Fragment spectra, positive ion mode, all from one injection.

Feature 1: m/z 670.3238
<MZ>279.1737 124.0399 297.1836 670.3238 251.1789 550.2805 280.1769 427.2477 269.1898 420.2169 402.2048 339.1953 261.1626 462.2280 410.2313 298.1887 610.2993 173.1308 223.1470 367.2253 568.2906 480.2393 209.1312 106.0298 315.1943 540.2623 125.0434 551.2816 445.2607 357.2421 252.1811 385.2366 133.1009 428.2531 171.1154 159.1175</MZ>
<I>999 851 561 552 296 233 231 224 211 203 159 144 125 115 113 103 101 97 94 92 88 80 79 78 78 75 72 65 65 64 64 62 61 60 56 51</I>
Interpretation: C36H48NO11+; most likely C36H47NO11 as [M+H]+. No structure assigned. Retention time: 7.7 min.
Fragment ions: 106.0298 = C6H4NO+; 124.0399 = C6H6NO2+; 133.1009 = C10H13+; 159.1175 = C12H15+; 171.1154 = C13H15+; 173.1308 = C13H17+; 209.1312 = C16H17+; 223.1470 = C17H19+; 251.1789 = C19H23+; 261.1626 = C20H21+; 269.1898 = C19H25O+; 279.1737 = C20H23O+; 297.1836 = C20H25O2+; 315.1943 = C20H27O3+; 339.1953 = C22H27O3+; 357.2421 = C23H33O3+; 367.2253 = C24H31O3+; 385.2366 = C24H33O4+; 402.2048 = C26H28NO3+; 410.2313 = C25H32NO4+; 420.2169 = C26H30NO4+; 427.2477 = C26H35O5+; 540.2623 = C30H38NO8+; 550.2805 = C32H40NO7+; 568.2906 = C32H42NO8+; 610.2993 = C34H44NO9+; 670.3238 = C36H48NO11+ (precursor)

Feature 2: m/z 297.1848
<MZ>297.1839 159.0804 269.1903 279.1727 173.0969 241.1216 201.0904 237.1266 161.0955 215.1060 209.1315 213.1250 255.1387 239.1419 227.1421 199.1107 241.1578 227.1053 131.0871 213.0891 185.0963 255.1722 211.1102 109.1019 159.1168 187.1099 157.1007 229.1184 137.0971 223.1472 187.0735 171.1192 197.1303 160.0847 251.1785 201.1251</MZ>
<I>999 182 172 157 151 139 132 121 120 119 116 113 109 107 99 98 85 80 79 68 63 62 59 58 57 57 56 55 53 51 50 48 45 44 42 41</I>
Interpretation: Composition C20H25O2+; not identified further. Possibly formed in the source. Retention time: 7.7 min.
Fragment ions: 109.1019 = C8H13+; 131.0871 = C10H11+; 137.0971 = C9H13O+; 157.1007 = C12H13+; 159.0804 = C11H11O+; 159.1168 = C12H15+; 161.0955 = C11H13O+; 173.0969 = C12H13O+; 185.0963 = C13H13O+; 187.0735 = C12H11O2+; 187.1099 = C13H15O+; 197.1303 = C15H17+; 199.1107 = C14H15O+; 201.0904 = C13H13O2+; 201.1251 = C14H17O+; 209.1315 = C16H17+; 211.1102 = C15H15O+; 213.0891 = C14H13O2+; 213.1250 = C15H17O+; 215.1060 = C14H15O2+; 223.1472 = C17H19+; 227.1053 = C15H15O2+; 227.1421 = C16H19O+; 237.1266 = C17H17O+; 239.1419 = C17H19O+; 241.1216 = C16H17O2+; 241.1578 = C17H21O+; 251.1785 = C19H23+; 255.1387 = C17H19O2+; 255.1722 = C18H23O+; 269.1903 = C19H25O+; 279.1727 = C20H23O+; 297.1839 = C20H25O2+ (precursor)

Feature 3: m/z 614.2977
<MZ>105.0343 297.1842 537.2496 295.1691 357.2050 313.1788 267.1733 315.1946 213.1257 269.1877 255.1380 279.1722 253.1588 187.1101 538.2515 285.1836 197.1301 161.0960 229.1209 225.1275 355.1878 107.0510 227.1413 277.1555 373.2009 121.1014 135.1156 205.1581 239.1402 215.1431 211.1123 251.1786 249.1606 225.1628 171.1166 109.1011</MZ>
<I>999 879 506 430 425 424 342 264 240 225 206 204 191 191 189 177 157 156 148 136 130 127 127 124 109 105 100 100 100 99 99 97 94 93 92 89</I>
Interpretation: C33H44NO10+; most likely C33H40O10 as [M+NH4]+. No structure assigned. Retention time: 7.7 min.
Fragment ions: 105.0343 = C7H5O+; 109.1011 = C8H13+; 121.1014 = C9H13+; 135.1156 = C10H15+; 161.0960 = C11H13O+; 171.1166 = C13H15+; 187.1101 = C13H15O+; 197.1301 = C15H17+; 205.1581 = C14H21O+; 211.1123 = C15H15O+; 213.1257 = C15H17O+; 215.1431 = C15H19O+; 225.1275 = C16H17O+; 225.1628 = C17H21+; 227.1413 = C16H19O+; 229.1209 = C15H17O2+; 239.1402 = C17H19O+; 249.1606 = C19H21+; 251.1786 = C19H23+; 253.1588 = C18H21O+; 255.1380 = C17H19O2+; 267.1733 = C19H23O+; 269.1877 = C19H25O+; 277.1555 = C20H21O+; 279.1722 = C20H23O+; 285.1836 = C19H25O2+; 295.1691 = C20H23O2+; 297.1842 = C20H25O2+; 313.1788 = C20H25O3+; 315.1946 = C20H27O3+; 355.1878 = C22H27O4+; 357.2050 = C22H29O4+; 373.2009 = C22H29O5+; 537.2496 = C31H37O8+

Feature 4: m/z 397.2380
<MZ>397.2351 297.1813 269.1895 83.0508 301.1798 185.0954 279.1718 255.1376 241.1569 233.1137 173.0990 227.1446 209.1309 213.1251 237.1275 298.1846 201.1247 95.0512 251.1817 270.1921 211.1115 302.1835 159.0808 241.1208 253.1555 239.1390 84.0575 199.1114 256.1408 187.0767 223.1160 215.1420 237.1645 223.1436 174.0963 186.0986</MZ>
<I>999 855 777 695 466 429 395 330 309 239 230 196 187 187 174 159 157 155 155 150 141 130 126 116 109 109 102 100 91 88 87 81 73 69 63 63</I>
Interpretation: Composition C25H33O4+; not identified further. Retention time: 7.7 min.
Possible structures for C25H34O5 [M+H-H2O]+ (probability): CC(C)=CCCC1(C)C=CC(OC(=O)C=C(C)C)C(C)(O)C=CC(=O)C(C=O)=CC1, p=0.10; something else, p=0.90
Fragment ions: 83.0508 = C5H7O+; 159.0808 = C11H11O+; 185.0954 = C13H13O+; 187.0767 = C12H11O2+; 199.1114 = C14H15O+; 201.1247 = C14H17O+; 209.1309 = C16H17+; 211.1115 = C15H15O+; 213.1251 = C15H17O+; 215.1420 = C15H19O+; 227.1446 = C16H19O+; 237.1275 = C17H17O+; 237.1645 = C18H21+; 241.1208 = C16H17O2+; 241.1569 = C17H21O+; 251.1817 = C19H23+; 253.1555 = C18H21O+; 255.1376 = C17H19O2+; 269.1895 = C19H25O+; 279.1718 = C20H23O+; 297.1813 = C20H25O2+; 301.1798 = C19H25O3+; 397.2351 = C25H33O4+ (precursor)

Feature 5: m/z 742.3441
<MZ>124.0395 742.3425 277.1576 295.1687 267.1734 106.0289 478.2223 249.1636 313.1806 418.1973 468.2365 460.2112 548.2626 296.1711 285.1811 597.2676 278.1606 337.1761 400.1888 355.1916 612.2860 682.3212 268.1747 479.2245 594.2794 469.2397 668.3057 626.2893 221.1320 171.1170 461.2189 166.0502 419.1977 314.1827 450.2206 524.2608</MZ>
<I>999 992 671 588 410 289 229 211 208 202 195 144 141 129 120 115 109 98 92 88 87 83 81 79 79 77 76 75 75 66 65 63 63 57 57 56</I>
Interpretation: C39H52NO13+; most likely C39H51NO13 as [M+H]+. No structure assigned. Retention time: 7.8 min.
Fragment ions: 106.0289 = C6H4NO+; 124.0395 = C6H6NO2+; 166.0502 = C8H8NO3+; 171.1170 = C13H15+; 221.1320 = C17H17+; 249.1636 = C19H21+; 267.1734 = C19H23O+; 277.1576 = C20H21O+; 285.1811 = C19H25O2+; 295.1687 = C20H23O2+; 313.1806 = C20H25O3+; 337.1761 = C22H25O3+; 400.1888 = C26H26NO3+; 450.2206 = C16H36NO13+; 460.2112 = C28H30NO5+; 468.2365 = C27H34NO6+; 524.2608 = C30H38NO7+; 594.2794 = C37H40NO6+; 597.2676 = C33H41O10+; 612.2860 = C33H42NO10+; 626.2893 = C34H44NO10+; 668.3057 = C36H46NO11+; 682.3212 = C37H48NO11+; 742.3425 = C39H52NO13+ (precursor)

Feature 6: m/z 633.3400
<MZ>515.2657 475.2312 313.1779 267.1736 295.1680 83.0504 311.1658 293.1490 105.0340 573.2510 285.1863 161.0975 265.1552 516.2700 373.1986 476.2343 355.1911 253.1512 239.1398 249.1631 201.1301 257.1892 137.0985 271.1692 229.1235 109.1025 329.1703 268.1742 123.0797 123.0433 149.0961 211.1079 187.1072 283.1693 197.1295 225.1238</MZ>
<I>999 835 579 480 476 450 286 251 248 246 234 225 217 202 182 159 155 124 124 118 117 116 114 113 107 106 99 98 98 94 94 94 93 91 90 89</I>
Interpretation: Composition C33H49N2O10+; not identified further. This ion alone may not settle the call. Retention time: 7.8 min.
Fragment ions: 83.0504 = C5H7O+; 105.0340 = C7H5O+; 109.1025 = C8H13+; 123.0433 = C7H7O2+; 123.0797 = C8H11O+; 149.0961 = C10H13O+; 161.0975 = C11H13O+; 187.1072 = C8H15N2O3+; 197.1295 = C10H17N2O2+; 211.1079 = C10H15N2O3+; 225.1238 = C11H17N2O3+; 229.1235 = C15H17O2+; 249.1631 = C19H21+; 257.1892 = C18H25O+; 267.1736 = C19H23O+; 271.1692 = C18H23O2+; 283.1693 = C19H23O2+; 285.1863 = C19H25O2+; 293.1490 = C15H21N2O4+; 355.1911 = C22H27O4+; 515.2657 = C29H39O8+

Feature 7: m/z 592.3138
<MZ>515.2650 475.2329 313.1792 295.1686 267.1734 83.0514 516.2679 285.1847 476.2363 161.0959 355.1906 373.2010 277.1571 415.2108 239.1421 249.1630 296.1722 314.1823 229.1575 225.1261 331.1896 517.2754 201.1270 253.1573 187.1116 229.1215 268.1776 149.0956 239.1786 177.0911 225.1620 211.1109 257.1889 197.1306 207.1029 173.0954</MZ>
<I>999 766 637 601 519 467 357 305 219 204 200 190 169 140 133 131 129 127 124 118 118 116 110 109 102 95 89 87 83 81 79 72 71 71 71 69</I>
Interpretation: C31H46NO10+; most likely C31H42O10 as [M+NH4]+. No structure assigned. Retention time: 7.8 min.
Fragment ions: 149.0956 = C10H13O+; 161.0959 = C11H13O+; 173.0954 = C12H13O+; 177.0911 = C11H13O2+; 187.1116 = C13H15O+; 197.1306 = C15H17+; 201.1270 = C14H17O+; 207.1029 = C12H15O3+; 211.1109 = C15H15O+; 225.1261 = C16H17O+; 225.1620 = C17H21+; 229.1215 = C15H17O2+; 229.1575 = C16H21O+; 239.1421 = C17H19O+; 239.1786 = C18H23+; 249.1630 = C19H21+; 253.1573 = C18H21O+; 257.1889 = C18H25O+; 267.1734 = C19H23O+; 277.1571 = C20H21O+; 285.1847 = C19H25O2+; 295.1686 = C20H23O2+; 313.1792 = C20H25O3+; 331.1896 = C20H27O4+; 355.1906 = C22H27O4+; 373.2010 = C22H29O5+; 415.2108 = C24H31O6+; 475.2329 = C26H35O8+; 515.2650 = C29H39O8+; 517.2754 = C29H41O8+

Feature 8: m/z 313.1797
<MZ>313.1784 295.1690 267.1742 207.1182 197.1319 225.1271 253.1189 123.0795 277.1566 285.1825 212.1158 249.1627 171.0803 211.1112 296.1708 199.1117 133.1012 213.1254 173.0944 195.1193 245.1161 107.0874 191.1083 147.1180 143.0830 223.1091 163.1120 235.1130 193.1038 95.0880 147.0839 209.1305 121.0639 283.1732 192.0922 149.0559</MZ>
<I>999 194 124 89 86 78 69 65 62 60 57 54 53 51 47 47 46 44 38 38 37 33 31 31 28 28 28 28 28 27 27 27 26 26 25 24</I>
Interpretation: Composition C20H25O3+; not identified further. Retention time: 7.8 min.
Fragment ions: 121.0639 = C8H9O+; 123.0795 = C8H11O+; 133.1012 = C10H13+; 147.1180 = C11H15+; 163.1120 = C11H15O+; 171.0803 = C12H11O+; 173.0944 = C12H13O+; 191.1083 = C12H15O2+; 197.1319 = C15H17+; 199.1117 = C14H15O+; 207.1182 = C16H15+; 209.1305 = C16H17+; 211.1112 = C15H15O+; 213.1254 = C15H17O+; 223.1091 = C16H15O+; 225.1271 = C16H17O+; 235.1130 = C17H15O+; 245.1161 = C15H17O3+; 249.1627 = C19H21+; 253.1189 = C17H17O2+; 267.1742 = C19H23O+; 277.1566 = C20H21O+; 285.1825 = C19H25O2+; 295.1690 = C20H23O2+; 313.1784 = C20H25O3+ (precursor)

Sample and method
Instrument: Maxis II q-TOF
Preparation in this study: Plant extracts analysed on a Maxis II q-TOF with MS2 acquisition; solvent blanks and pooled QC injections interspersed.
This injection: run type: pooled QC
Dataset: Various plant parts
